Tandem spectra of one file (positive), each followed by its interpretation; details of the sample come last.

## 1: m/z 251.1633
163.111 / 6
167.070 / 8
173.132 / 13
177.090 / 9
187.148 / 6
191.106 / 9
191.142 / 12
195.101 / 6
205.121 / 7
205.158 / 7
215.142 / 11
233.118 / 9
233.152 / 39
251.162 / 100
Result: Level 3: related to the [M+H]+ ion of Zerumbone epoxide, CC1=CCCC2(C)OC2CC(C)(C)C=CC1=O, with +O (+15.9949 Da). Formula C15H22O3, [M+H]+. The link is tentative. Retention time: 6.2 min.
Peaks:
163.111 = C11H15O+
173.132 = C13H17+
177.090 = C11H13O2+
191.106 = C12H15O2+
191.142 = C13H19O+
195.101 = C11H15O3+
205.121 = C13H17O2+
205.158 = C14H21O+
215.142 = C15H19O+
233.152 = C15H21O2+
251.162 = precursor

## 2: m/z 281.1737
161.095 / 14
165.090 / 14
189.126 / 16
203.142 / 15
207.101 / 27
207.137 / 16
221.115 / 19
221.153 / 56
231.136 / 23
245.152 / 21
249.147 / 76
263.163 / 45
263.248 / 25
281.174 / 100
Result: The ion is C16H25O4+. Retention time: 6.3 min.
Peaks:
161.095 = C11H13O+
165.090 = C10H13O2+
189.126 = C13H17O+
203.142 = C14H19O+
207.101 = C12H15O3+
207.137 = C13H19O2+
221.153 = C14H21O2+
231.136 = C15H19O2+
245.152 = C16H21O2+
249.147 = C15H21O3+
263.163 = C16H23O3+
281.174 = precursor

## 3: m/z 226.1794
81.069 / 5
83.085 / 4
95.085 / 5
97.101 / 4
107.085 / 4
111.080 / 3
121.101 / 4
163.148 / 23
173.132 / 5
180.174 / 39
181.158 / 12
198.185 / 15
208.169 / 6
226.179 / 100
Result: The ion is C13H24NO2+. Retention time: 6.4 min.
Peaks:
81.069 = C6H9+
83.085 = C6H11+
95.085 = C7H11+
97.101 = C7H13+
107.085 = C8H11+
111.080 = C7H11O+
121.101 = C9H13+
163.148 = C12H19+
173.132 = C13H17+
180.174 = C12H22N+
181.158 = C12H21O+
198.185 = C12H24NO+
208.169 = C13H22NO+
226.179 = precursor

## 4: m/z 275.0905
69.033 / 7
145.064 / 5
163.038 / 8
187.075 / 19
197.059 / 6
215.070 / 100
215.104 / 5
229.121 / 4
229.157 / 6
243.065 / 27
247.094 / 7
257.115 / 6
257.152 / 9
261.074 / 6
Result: The ion is C15H15O5+. Retention time: 6.6 min.
Peaks:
69.033 = C4H5O+
145.064 = C10H9O+
163.038 = C9H7O3+
187.075 = C12H11O2+
197.059 = C13H9O2+
215.070 = C13H11O3+
243.065 = C14H11O4+
261.074 = C14H13O5+

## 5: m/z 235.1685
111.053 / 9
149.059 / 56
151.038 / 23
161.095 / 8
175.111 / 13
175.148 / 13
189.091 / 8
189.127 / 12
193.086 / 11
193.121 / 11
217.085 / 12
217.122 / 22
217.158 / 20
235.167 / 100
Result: The ion is C15H23O2+. Retention time: 6.6 min.
Peaks:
149.059 = C9H9O2+
161.095 = C11H13O+
175.111 = C12H15O+
175.148 = C13H19+
189.127 = C13H17O+
193.121 = C12H17O2+
217.158 = C15H21O+
235.167 = precursor

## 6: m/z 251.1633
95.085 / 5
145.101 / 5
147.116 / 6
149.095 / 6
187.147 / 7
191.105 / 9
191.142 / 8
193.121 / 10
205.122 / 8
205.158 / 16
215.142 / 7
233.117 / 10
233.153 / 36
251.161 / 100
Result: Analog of parthenolide (C=C1C(=O)OC2C1CCC(C)=CCCC1(C)OC21); mass difference +2.0157, +H2. So [M+H]+ of C15H22O3. The scaffold is a hypothesis. Retention time: 6.9 min.
Peaks:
95.085 = C7H11+
145.101 = C11H13+
147.116 = C11H15+
149.095 = C10H13O+
187.147 = C14H19+
191.105 = C12H15O2+
191.142 = C13H19O+
193.121 = C12H17O2+
205.122 = C13H17O2+
205.158 = C14H21O+
215.142 = C15H19O+
233.153 = C15H21O2+
251.161 = precursor

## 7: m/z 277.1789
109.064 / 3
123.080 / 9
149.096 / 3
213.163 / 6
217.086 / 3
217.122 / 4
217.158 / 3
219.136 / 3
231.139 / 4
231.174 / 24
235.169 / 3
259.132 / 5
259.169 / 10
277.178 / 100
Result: The ion is C17H25O3+. Retention time: 7.0 min.
Peaks:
109.064 = C7H9O+
123.080 = C8H11O+
149.096 = C10H13O+
213.163 = C16H21+
217.122 = C14H17O2+
217.158 = C15H21O+
219.136 = C14H19O2+
231.174 = C16H23O+
235.169 = C15H23O2+
259.169 = C17H23O2+
277.178 = precursor

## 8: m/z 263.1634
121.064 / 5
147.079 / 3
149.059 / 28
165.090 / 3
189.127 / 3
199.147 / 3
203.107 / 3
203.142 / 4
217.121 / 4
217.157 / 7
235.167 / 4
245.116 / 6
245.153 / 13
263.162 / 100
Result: The ion is C16H23O3+. Retention time: 7.0 min.
Peaks:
121.064 = C8H9O+
147.079 = C10H11O+
149.059 = C9H9O2+
165.090 = C10H13O2+
189.127 = C13H17O+
199.147 = C15H19+
203.107 = C13H15O2+
203.142 = C14H19O+
217.121 = C14H17O2+
217.157 = C15H21O+
245.153 = C16H21O2+
263.162 = precursor

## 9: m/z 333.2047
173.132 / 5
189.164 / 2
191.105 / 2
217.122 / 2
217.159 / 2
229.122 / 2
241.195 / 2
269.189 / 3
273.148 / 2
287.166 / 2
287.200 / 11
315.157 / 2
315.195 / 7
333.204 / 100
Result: C20H29O4+; most likely C20H28O4 as [M+H]+. No structure assigned. Retention time: 7.6 min.
Peaks:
173.132 = C13H17+
189.164 = C14H21+
191.105 = C12H15O2+
217.122 = C14H17O2+
241.195 = C18H25+
269.189 = C19H25O+
273.148 = C17H21O3+
287.200 = C19H27O2+
315.195 = C20H27O3+
333.204 = precursor

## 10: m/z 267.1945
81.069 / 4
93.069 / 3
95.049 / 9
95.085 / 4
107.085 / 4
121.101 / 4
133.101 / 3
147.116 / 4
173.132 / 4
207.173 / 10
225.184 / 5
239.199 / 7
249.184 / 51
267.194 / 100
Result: The ion is C16H27O3+. Retention time: 7.9 min.
Peaks:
81.069 = C6H9+
93.069 = C7H9+
95.049 = C6H7O+
95.085 = C7H11+
107.085 = C8H11+
121.101 = C9H13+
133.101 = C10H13+
147.116 = C11H15+
173.132 = C13H17+
207.173 = C14H23O+
225.184 = C14H25O2+
239.199 = C15H27O2+
249.184 = C16H25O2+
267.194 = precursor

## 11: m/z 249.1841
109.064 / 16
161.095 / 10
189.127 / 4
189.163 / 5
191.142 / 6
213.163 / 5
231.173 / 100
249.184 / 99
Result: The ion is C16H25O2+. Retention time: 8.0 min.
Peaks:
109.064 = C7H9O+
161.095 = C11H13O+
189.127 = C13H17O+
189.163 = C14H21+
191.142 = C13H19O+
213.163 = C16H21+
231.173 = C16H23O+
249.184 = precursor

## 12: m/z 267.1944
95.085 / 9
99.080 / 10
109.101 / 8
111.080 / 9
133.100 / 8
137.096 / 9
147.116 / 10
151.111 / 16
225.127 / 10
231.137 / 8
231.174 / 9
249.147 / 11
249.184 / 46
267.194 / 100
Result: The ion is C16H27O3+. Retention time: 8.2 min.
Peaks:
95.085 = C7H11+
99.080 = C6H11O+
109.101 = C8H13+
111.080 = C7H11O+
133.100 = C10H13+
137.096 = C9H13O+
147.116 = C11H15+
151.111 = C10H15O+
231.174 = C16H23O+
249.184 = C16H25O2+
267.194 = precursor

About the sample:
Source given for the study: environmental samples
Instrument: LTQ Orbitrap Elite
Material: sea spray aerosol on filter
Project: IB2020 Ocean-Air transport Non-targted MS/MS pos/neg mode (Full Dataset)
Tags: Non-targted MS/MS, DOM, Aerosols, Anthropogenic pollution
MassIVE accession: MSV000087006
